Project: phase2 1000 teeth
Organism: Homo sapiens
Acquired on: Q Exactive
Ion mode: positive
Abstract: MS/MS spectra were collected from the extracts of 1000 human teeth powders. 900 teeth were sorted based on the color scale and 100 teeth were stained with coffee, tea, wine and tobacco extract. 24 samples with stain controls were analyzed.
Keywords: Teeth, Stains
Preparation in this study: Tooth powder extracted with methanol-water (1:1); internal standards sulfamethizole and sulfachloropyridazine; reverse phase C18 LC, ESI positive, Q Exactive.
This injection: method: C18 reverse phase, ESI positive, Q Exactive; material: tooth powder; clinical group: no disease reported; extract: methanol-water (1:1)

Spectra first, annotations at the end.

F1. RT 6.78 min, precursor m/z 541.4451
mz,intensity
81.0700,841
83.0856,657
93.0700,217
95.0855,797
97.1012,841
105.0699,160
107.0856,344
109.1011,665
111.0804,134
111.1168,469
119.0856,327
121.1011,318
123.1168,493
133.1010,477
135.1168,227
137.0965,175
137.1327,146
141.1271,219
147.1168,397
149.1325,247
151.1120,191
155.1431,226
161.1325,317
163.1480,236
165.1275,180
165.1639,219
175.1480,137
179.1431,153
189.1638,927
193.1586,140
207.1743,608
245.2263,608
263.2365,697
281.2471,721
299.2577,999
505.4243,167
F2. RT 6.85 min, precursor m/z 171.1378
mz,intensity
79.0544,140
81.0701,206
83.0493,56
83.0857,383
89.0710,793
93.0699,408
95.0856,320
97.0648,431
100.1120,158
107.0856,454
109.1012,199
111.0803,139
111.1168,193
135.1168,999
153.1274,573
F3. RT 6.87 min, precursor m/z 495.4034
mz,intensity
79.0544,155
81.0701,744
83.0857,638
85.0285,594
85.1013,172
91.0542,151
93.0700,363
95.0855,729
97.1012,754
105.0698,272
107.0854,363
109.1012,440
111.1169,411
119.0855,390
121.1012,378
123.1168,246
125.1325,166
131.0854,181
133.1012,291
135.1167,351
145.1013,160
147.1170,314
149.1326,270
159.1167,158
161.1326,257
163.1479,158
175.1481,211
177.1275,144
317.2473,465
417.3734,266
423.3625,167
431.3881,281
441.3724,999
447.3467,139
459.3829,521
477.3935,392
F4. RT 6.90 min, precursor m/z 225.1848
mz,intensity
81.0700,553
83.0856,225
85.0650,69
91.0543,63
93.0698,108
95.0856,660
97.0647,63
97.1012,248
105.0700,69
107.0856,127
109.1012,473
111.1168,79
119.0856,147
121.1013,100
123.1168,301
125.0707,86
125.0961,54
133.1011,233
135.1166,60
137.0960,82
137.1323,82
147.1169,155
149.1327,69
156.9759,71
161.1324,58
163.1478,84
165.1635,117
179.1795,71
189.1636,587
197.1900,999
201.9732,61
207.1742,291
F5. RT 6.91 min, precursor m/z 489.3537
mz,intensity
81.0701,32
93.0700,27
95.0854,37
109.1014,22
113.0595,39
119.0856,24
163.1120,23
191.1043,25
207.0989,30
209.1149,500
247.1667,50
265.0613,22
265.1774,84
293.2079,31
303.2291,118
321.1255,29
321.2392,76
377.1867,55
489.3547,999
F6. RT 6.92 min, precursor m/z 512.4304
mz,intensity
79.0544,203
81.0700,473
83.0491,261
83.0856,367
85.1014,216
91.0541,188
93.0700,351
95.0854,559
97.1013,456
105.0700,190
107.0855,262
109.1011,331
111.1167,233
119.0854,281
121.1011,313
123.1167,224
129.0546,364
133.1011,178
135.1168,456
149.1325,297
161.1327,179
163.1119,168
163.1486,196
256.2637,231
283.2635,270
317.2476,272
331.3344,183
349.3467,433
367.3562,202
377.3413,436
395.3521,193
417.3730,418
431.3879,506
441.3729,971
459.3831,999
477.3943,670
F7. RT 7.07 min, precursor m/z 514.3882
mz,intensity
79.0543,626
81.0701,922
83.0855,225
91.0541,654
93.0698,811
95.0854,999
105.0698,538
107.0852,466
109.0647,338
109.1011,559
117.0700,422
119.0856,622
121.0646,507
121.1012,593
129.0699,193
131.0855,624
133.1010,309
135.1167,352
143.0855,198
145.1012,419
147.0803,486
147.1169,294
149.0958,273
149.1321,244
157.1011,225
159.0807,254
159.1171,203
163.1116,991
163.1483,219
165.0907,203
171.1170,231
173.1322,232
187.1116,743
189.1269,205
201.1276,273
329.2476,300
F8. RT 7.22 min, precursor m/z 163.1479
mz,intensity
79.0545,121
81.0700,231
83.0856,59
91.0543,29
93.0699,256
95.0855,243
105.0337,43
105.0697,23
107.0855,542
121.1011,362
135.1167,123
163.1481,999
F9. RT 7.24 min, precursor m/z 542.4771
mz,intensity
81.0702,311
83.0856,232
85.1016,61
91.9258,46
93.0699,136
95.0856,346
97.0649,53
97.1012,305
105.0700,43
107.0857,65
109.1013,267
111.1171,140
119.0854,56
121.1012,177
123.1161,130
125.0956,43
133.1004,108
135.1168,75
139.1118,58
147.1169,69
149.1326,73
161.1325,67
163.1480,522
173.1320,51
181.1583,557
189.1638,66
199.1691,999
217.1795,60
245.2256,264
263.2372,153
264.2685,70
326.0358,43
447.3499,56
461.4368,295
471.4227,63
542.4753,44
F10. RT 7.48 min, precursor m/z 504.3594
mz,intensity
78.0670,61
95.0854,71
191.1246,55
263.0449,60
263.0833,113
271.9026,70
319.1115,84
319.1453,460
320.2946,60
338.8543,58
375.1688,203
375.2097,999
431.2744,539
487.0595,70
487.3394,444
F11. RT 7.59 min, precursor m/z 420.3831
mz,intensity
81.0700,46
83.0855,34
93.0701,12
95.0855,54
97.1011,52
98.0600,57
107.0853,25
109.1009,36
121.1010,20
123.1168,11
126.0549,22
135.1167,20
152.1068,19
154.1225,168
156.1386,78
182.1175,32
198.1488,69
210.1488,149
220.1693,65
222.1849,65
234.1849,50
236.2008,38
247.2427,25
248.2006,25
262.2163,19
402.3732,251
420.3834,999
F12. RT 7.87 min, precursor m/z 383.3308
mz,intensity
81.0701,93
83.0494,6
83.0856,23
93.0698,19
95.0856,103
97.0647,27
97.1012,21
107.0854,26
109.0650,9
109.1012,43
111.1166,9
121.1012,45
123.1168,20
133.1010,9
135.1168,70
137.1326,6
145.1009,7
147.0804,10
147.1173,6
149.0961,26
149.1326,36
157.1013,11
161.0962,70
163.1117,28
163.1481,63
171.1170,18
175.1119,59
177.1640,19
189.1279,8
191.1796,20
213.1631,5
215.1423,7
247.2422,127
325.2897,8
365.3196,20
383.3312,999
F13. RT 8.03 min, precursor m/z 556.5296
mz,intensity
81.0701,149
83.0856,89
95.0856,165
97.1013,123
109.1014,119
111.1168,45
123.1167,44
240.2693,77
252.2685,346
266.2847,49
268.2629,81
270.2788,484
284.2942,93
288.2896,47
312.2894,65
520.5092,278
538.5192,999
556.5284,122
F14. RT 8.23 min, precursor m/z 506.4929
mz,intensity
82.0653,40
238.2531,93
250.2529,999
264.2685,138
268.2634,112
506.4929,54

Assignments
F1 (541.4451): The ion is C32H61O6+. Another ion of the same compound would help confirm this. Estimated probability 0.91.
Peak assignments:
81.0700 C6H9+
83.0856 C6H11+
93.0700 C7H9+
95.0855 C7H11+
97.1012 C7H13+
105.0699 C8H9+
107.0856 C8H11+
109.1011 C8H13+
111.0804 C7H11O+
111.1168 C8H15+
119.0856 C9H11+
121.1011 C9H13+
123.1168 C9H15+
133.1010 C10H13+
135.1168 C10H15+
137.0965 C9H13O+
137.1327 C10H17+
141.1271 C9H17O+
147.1168 C11H15+
149.1325 C11H17+
151.1120 C10H15O+
155.1431 C10H19O+
161.1325 C12H17+
163.1480 C12H19+
165.1275 C11H17O+
165.1639 C12H21+
175.1480 C13H19+
179.1431 C12H19O+
189.1638 C14H21+
193.1586 C13H21O+
207.1743 C14H23O+
245.2263 C18H29+
263.2365 C18H31O+
281.2471 C18H33O2+
299.2577 C18H35O3+
505.4243 C32H57O4+ loss of 2 H2O
F2 (171.1378): Likely formula C10H18O2 ([M+H]+, ion C10H19O2+).
Structure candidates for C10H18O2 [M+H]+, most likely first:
3-propan-2-ylheptane-2,6-dione, CC(=O)CCC(C(C)=O)C(C)C (0.10)
delta-Decalactone, CCCCCC1CCCC(=O)O1 (0.08)
decane-2,9-dione, CC(=O)CCCCCCC(C)=O (0.04)
other (0.78)
Peak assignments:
79.0544 C6H7+ loss of C4H12O2
81.0701 C6H9+ loss of C4H10O2
83.0493 C5H7O+ loss of C5H12O
83.0857 C6H11+ loss of C4H8O2
93.0699 C7H9+ loss of C3H10O2
95.0856 C7H11+ loss of C3H8O2
97.0648 C6H9O+ loss of C4H10O
107.0856 C8H11+ loss of C2H8O2
109.1012 C8H13+ loss of C2H6O2
111.0803 C7H11O+ loss of C3H8O
111.1168 C8H15+ loss of C2H4O2
135.1168 C10H15+ loss of 2 H2O
153.1274 C10H17O+ loss of H2O
F3 (495.4034): Ion formula probably C30H55O5+.
Peak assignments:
79.0544 C6H7+
81.0701 C6H9+
83.0857 C6H11+
85.0285 C4H5O2+
85.1013 C6H13+
91.0542 C7H7+
93.0700 C7H9+
95.0855 C7H11+
97.1012 C7H13+
105.0698 C8H9+
107.0854 C8H11+
109.1012 C8H13+
111.1169 C8H15+
119.0855 C9H11+
121.1012 C9H13+
123.1168 C9H15+
125.1325 C9H17+
131.0854 C10H11+
133.1012 C10H13+
135.1167 C10H15+
145.1013 C11H13+
147.1170 C11H15+
149.1326 C11H17+
159.1167 C12H15+
161.1326 C12H17+
163.1479 C12H19+
175.1481 C13H19+
177.1275 C12H17O+
417.3734 C28H49O2+ loss of C2H6O3
423.3625 C30H47O+ loss of H8O4
431.3881 C29H51O2+ loss of CH2O2 + H2O
441.3724 C30H49O2+ loss of 3 H2O
447.3467 C28H47O4+ loss of C2H8O
459.3829 C30H51O3+ loss of 2 H2O
477.3935 C30H53O4+ loss of H2O
F4 (225.1848): The ion is C14H25O2+. Likely class: Fatty Acyls. Estimated probability 1.00.
Peak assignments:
81.0700 C6H9+
83.0856 C6H11+
85.0650 C5H9O+
91.0543 C7H7+
93.0698 C7H9+
95.0856 C7H11+
97.0647 C6H9O+
97.1012 C7H13+
105.0700 C8H9+
107.0856 C8H11+
109.1012 C8H13+
111.1168 C8H15+
119.0856 C9H11+
121.1013 C9H13+
123.1168 C9H15+
125.0961 C8H13O+
135.1166 C10H15+ loss of C4H10O2
137.0960 C9H13O+ loss of C5H12O
137.1323 C10H17+ loss of C4H8O2
147.1169 C11H15+ loss of C3H10O2
149.1327 C11H17+ loss of C3H8O2
161.1324 C12H17+ loss of C2H8O2
163.1478 C12H19+ loss of C2H6O2
165.1635 C12H21+ loss of C2H4O2
179.1795 C13H23+ loss of CH2O2
189.1636 C14H21+ loss of 2 H2O
197.1900 C13H25O+ loss of CO
207.1742 C14H23O+ loss of H2O
F5 (489.3537): Likely formula C28H50O5 ([M+Na]+, ion C28H50NaO5+). Estimated probability 0.93.
Peak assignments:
81.0701 C6H9+
93.0700 C7H9+
95.0854 C7H11+
109.1014 C8H13+
113.0595 C6H9O2+
119.0856 C9H11+
163.1120 C11H15O+
191.1043 C10H16NaO2+
207.0989 C10H16NaO3+
209.1149 C10H18NaO3+
247.1667 C14H24NaO2+
265.1774 C14H26NaO3+
293.2079 C16H30NaO3+
303.2291 C18H32NaO2+
321.2392 C18H34NaO3+
489.3547 C28H50NaO5+ (precursor)
F6 (512.4304): The ion is C30H58NO5+. Estimated probability 0.98.
Peak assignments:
79.0544 C6H7+
81.0700 C6H9+
83.0491 C5H7O+
83.0856 C6H11+
85.1014 C6H13+
91.0541 C7H7+
93.0700 C7H9+
95.0854 C7H11+
97.1013 C7H13+
105.0700 C8H9+
107.0855 C8H11+
109.1011 C8H13+
111.1167 C8H15+
119.0854 C9H11+
121.1011 C9H13+
123.1167 C9H15+
129.0546 C6H9O3+
133.1011 C10H13+
135.1168 C10H15+
149.1325 C11H17+
161.1327 C12H17+
163.1119 C11H15O+
163.1486 C12H19+
256.2637 C16H34NO+
283.2635 C18H35O2+
331.3344 C24H43+
349.3467 C24H45O+
367.3562 C24H47O2+
377.3413 C25H45O2+
395.3521 C25H47O3+
417.3730 C28H49O2+ loss of C2H9NO3
431.3879 C29H51O2+ loss of CH7NO3
441.3729 C30H49O2+ loss of H9NO3
459.3831 C30H51O3+ loss of 2 H2O + NH3
477.3943 C30H53O4+ loss of H2O + NH3
F7 (514.3882): The ion is C32H52NO4+. Estimated probability 0.97.
Peak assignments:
79.0543 C6H7+
81.0701 C6H9+
83.0855 C6H11+
91.0541 C7H7+
93.0698 C7H9+
95.0854 C7H11+
105.0698 C8H9+
107.0852 C8H11+
109.0647 C7H9O+
109.1011 C8H13+
117.0700 C9H9+
119.0856 C9H11+
121.0646 C8H9O+
121.1012 C9H13+
129.0699 C10H9+
131.0855 C10H11+
133.1010 C10H13+
135.1167 C10H15+
143.0855 C11H11+
145.1012 C11H13+
147.0803 C10H11O+
147.1169 C11H15+
149.0958 C10H13O+
149.1321 C11H17+
157.1011 C12H13+
159.0807 C11H11O+
159.1171 C12H15+
163.1116 C11H15O+
163.1483 C12H19+
165.0907 C10H13O2+
171.1170 C13H15+
173.1322 C13H17+
187.1116 C13H15O+
189.1269 C13H17O+
201.1276 C14H17O+
329.2476 C22H33O2+
F8 (163.1479): The ion is C12H19+. May be an in-source fragment. Estimated probability 1.00. Co-elutes with F9, which gives this ion as a fragment: possibly formed in the source.
Peak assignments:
79.0545 C6H7+ loss of C6H12
81.0700 C6H9+ loss of C6H10
83.0856 C6H11+ loss of C6H8
91.0543 C7H7+ loss of C5H12
93.0699 C7H9+ loss of C5H10
95.0855 C7H11+ loss of C5H8
105.0697 C8H9+ loss of C4H10
107.0855 C8H11+ loss of C4H8
121.1011 C9H13+ loss of C3H6
135.1167 C10H15+ loss of C2H4
163.1481 C12H19+ (precursor)
F9 (542.4771): Level 4: C32H60O5 | [M+NH4]+.
Peak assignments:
81.0702 C6H9+
83.0856 C6H11+
85.1016 C6H13+
93.0699 C7H9+
95.0856 C7H11+
97.0649 C6H9O+
97.1012 C7H13+
105.0700 C8H9+
107.0857 C8H11+
109.1013 C8H13+
111.1171 C8H15+
119.0854 C9H11+
121.1012 C9H13+
123.1161 C9H15+
125.0956 C8H13O+
133.1004 C10H13+
135.1168 C10H15+
139.1118 C9H15O+
147.1169 C11H15+
149.1326 C11H17+
161.1325 C12H17+
163.1480 C12H19+
173.1320 C13H17+
181.1583 C12H21O+
189.1638 C14H21+
199.1691 C12H23O2+
217.1795 C12H25O3+
245.2256 C18H29+
263.2372 C18H31O+
264.2685 C18H34N+
461.4368 C31H57O2+ loss of CH7NO3
542.4753 C32H64NO5+ (precursor)
F10 (504.3594): The ion is C30H51NO3P+. Another ion of the same compound would help confirm this. Estimated probability 0.94.
Peak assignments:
95.0854 C7H11+
263.0833 C14H16O3P+
319.1453 C18H24O3P+
375.2097 C22H32O3P+
F11 (420.3831): The ion is C27H50NO2+.
Peak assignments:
81.0700 C6H9+
83.0855 C6H11+
93.0701 C7H9+
95.0855 C7H11+
97.1011 C7H13+
98.0600 C5H8NO+
107.0853 C8H11+
109.1009 C8H13+
121.1010 C9H13+
123.1168 C9H15+
126.0549 C6H8NO2+
135.1167 C10H15+
152.1068 C9H14NO+
154.1225 C9H16NO+
156.1386 C9H18NO+
182.1175 C10H16NO2+
198.1488 C11H20NO2+
210.1488 C12H20NO2+
220.1693 C14H22NO+
222.1849 C14H24NO+
234.1849 C15H24NO+
236.2008 C15H26NO+
247.2427 C18H31+
248.2006 C16H26NO+
262.2163 C17H28NO+
402.3732 C27H48NO+ loss of H2O
420.3834 C27H50NO2+ (precursor)
F12 (383.3308): Likely formula C27H42O ([M+H]+, ion C27H43O+). Likely class: Steroids and steroid derivatives.
Structure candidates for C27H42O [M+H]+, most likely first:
3,5-cholestadien-7-one, CC(C)CCCC(C)C1CCC2C3C(=O)C=C4C=CCCC4(C)C3CCC12C (0.20)
CC(C)CCCC(C)C1CCC2C3=CC=C4CC(=O)CCC4(C)C3CCC21C (0.18)
other (0.62)
Peak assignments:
81.0701 C6H9+
83.0494 C5H7O+
83.0856 C6H11+
93.0698 C7H9+
95.0856 C7H11+
97.0647 C6H9O+
97.1012 C7H13+
107.0854 C8H11+
109.0650 C7H9O+
109.1012 C8H13+
111.1166 C8H15+
121.1012 C9H13+
123.1168 C9H15+
133.1010 C10H13+
135.1168 C10H15+
137.1326 C10H17+
145.1009 C11H13+
147.0804 C10H11O+
147.1173 C11H15+
149.0961 C10H13O+
149.1326 C11H17+
157.1013 C12H13+
161.0962 C11H13O+
163.1117 C11H15O+
163.1481 C12H19+
171.1170 C13H15+
175.1119 C12H15O+
177.1640 C13H21+
189.1279 C13H17O+
191.1796 C14H23+
213.1631 C16H21+
215.1423 C15H19O+
247.2422 C18H31+
325.2897 C24H37+ loss of C3H6O
365.3196 C27H41+ loss of H2O
383.3312 C27H43O+ (precursor)
F13 (556.5296): Likely formula C34H69NO4 ([M+H]+, ion C34H70NO4+). Estimated probability 0.99.
Peak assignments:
81.0701 C6H9+
83.0856 C6H11+
95.0856 C7H11+
97.1013 C7H13+
109.1014 C8H13+
111.1168 C8H15+
123.1167 C9H15+
240.2693 C16H34N+
252.2685 C17H34N+
266.2847 C18H36N+
268.2629 C17H34NO+
270.2788 C17H36NO+
284.2942 C18H38NO+
288.2896 C17H38NO2+
312.2894 C19H38NO2+
520.5092 C34H66NO2+ loss of 2 H2O
538.5192 C34H68NO3+ loss of H2O
556.5284 C34H70NO4+ (precursor)
F14 (506.4929): Likely formula C33H65NO3 ([M+H-H2O]+, ion C33H64NO2+). Estimated probability 0.97.
Peak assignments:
82.0653 C5H8N+
238.2531 C16H32N+
250.2529 C17H32N+
264.2685 C18H34N+
268.2634 C17H34NO+
506.4929 C33H64NO2+ (precursor)
